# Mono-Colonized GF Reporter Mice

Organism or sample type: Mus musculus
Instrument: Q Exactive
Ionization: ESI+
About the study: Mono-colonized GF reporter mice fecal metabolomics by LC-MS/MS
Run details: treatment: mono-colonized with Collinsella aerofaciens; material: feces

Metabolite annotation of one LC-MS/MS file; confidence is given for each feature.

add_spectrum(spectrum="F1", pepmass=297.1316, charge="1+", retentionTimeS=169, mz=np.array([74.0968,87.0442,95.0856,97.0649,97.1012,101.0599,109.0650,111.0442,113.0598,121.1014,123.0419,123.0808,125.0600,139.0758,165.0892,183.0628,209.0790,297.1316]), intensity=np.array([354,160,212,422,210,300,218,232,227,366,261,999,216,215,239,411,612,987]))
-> Ion formula C13H22NaO6+; adduct and structure open. Another ion of the same compound would help confirm this. (p = 0.95)

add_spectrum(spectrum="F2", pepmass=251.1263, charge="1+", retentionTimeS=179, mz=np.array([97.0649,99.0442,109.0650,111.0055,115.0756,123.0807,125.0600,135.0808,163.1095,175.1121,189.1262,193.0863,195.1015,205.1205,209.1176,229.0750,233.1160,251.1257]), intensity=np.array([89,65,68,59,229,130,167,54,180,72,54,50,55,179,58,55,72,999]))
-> Ion formula C12H20NaO4+; adduct and structure open. Another ion of the same compound would help confirm this. (p = 0.96)

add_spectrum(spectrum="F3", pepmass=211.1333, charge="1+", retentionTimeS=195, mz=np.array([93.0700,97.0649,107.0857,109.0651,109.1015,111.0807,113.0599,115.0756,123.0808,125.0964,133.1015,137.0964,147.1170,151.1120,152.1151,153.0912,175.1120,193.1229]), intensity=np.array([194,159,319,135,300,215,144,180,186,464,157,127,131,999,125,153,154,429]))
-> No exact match. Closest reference: 2-(6-hydroxy-6-methyloctyl)-2H-furan-5-one, CCC(C)(O)CCCCCC1C=CC(=O)O1 ([M+H-H2O]+ 209.1536), shifted by +1.9793 (+O -CH2). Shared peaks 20, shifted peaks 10. Ion formula C12H19O3+. The scaffold is a hypothesis.

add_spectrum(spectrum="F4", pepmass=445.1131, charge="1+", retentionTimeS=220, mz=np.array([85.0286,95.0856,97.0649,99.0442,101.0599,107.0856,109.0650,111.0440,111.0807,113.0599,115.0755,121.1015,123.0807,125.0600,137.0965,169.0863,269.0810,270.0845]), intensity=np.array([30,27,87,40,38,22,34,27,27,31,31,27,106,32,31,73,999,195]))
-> Likely formula C22H20O10 ([M+H]+, ion C22H21O10+). (p = 0.97)

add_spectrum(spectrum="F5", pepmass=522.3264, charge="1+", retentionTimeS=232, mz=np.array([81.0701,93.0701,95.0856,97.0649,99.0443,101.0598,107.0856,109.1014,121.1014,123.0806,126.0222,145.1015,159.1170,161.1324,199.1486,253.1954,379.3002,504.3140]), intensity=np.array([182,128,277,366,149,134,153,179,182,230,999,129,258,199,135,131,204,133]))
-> Level 3: related to the [M+H-H2O]+ ion of (((7b)-7-hydroxy-24-oxocholan-24-yl)amino)ethanesulfonic acid, CC(CCC(=O)NCCS(=O)(=O)O)C1CCC2C3C(O)CC4CCCCC4(C)C3CCC12C, with +C3H4O (+56.0262 Da). 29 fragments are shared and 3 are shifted. That gives C29H48NO5S+. The link is tentative.

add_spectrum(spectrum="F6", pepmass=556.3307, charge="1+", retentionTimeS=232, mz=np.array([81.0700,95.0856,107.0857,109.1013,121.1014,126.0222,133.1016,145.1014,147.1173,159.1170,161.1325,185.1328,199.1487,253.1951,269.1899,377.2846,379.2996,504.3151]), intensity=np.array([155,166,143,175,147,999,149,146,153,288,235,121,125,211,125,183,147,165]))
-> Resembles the [M+H-H2O]+ spectrum of taurohyocholic acid (CC(CCC(=O)NCCS(=O)(=O)O)C1CCC2C3C(O)C(O)C4CC(O)CCC4(C)C3CCC12C, m/z 498.2884); the precursor differs by +C3H6O. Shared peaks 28, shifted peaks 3. Ion formula C29H50NO7S+. The formula is firmer than the structure.

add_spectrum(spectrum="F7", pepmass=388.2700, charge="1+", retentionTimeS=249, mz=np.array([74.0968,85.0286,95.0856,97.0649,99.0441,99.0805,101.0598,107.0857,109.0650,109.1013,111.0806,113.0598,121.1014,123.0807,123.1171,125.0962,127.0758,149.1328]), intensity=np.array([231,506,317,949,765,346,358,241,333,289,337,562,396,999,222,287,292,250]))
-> Level 3: CAR 13:1;O2 | C20H37NO6 | [M+H]+. The places of the oxygens and of any double bond are not determined.

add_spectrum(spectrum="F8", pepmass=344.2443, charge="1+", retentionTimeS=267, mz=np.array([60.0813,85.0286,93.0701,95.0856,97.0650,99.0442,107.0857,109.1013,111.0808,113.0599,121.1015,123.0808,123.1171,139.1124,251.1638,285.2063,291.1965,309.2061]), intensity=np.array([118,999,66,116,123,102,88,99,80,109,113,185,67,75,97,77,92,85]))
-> Lipid: CAR 11:1;O (C18H33NO5, [M+H]+). Only the carbons, unsaturation and extra oxygens of the chain are known.

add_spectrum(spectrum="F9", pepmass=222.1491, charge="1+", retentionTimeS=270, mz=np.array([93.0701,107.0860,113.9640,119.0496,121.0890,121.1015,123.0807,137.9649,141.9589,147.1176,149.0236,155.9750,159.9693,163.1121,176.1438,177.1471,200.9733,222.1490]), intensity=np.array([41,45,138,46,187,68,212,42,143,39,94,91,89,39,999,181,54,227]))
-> Ion formula C13H20NO2+; adduct and structure open. (p = 0.99)

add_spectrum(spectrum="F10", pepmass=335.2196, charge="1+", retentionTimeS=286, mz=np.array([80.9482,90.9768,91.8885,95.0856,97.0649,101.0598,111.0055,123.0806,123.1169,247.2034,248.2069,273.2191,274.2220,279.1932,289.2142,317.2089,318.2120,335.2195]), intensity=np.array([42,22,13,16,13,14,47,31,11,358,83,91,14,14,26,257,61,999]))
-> Likely formula C18H32O4 ([M+Na]+, ion C18H32NaO4+). (p = 0.93)

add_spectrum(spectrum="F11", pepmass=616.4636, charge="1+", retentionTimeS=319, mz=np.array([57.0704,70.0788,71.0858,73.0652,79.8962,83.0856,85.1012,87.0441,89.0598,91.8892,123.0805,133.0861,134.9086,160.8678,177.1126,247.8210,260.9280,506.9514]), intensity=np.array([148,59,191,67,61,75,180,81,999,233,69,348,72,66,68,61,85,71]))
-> Likely formula C30H62O11 ([M+NH4]+, ion C30H66NO11+). Likely class: Organooxygen compounds. (p = 0.94).
Chance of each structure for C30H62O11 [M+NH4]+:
  CCCCCCCCCCOCCOCCOCCOCCOCCOCCOCCOCCOCCOCCO (48%)
  CC(C)CCCCCCCOCCOCCOCCOCCOCCOCCOCCOCCOCCOCCO (in silico) (3%)
  none of these (49%)

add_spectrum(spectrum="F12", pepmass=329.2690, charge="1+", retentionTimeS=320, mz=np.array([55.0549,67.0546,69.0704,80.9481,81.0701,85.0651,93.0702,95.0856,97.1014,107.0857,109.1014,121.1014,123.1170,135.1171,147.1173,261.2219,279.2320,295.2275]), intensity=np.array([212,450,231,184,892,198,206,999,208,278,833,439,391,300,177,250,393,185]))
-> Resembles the [M+H]+ spectrum of FA 18:1;O2 (m/z 315.2530); the precursor differs by +CH2. 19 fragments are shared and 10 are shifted. That gives C19H36O4 ([M+H]+). The link is tentative.

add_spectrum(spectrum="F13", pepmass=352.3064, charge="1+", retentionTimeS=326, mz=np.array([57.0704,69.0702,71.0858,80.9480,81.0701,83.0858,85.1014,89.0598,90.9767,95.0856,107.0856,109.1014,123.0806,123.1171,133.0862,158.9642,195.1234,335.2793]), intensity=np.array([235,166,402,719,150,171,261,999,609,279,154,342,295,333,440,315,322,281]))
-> Likely formula C18H38O5 ([M+NH4]+, ion C18H42NO5+). Likely class: Organooxygen compounds. (p = 0.97)

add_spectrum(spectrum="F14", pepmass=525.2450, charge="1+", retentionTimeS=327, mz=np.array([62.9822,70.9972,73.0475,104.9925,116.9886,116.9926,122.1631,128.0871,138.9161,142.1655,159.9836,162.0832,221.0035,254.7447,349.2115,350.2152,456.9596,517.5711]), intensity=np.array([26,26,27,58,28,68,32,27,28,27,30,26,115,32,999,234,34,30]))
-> Not annotated.

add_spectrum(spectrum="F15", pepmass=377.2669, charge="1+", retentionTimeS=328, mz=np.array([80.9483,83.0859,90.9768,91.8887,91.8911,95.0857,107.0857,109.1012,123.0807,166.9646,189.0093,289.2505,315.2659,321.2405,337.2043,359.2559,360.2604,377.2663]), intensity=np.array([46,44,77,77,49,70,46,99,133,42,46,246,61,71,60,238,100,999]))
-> Likely formula C21H38O4 ([M+Na]+, ion C21H38NaO4+). (p = 0.95)

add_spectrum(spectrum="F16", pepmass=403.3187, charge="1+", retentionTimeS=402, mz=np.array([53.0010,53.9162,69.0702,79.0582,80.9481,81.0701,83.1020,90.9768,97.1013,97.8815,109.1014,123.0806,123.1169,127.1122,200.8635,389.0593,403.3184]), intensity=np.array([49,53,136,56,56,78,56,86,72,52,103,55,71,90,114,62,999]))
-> Likely formula C24H44O3 ([M+Na]+, ion C24H44NaO3+). Another ion of the same compound would help confirm this. (p = 0.91)
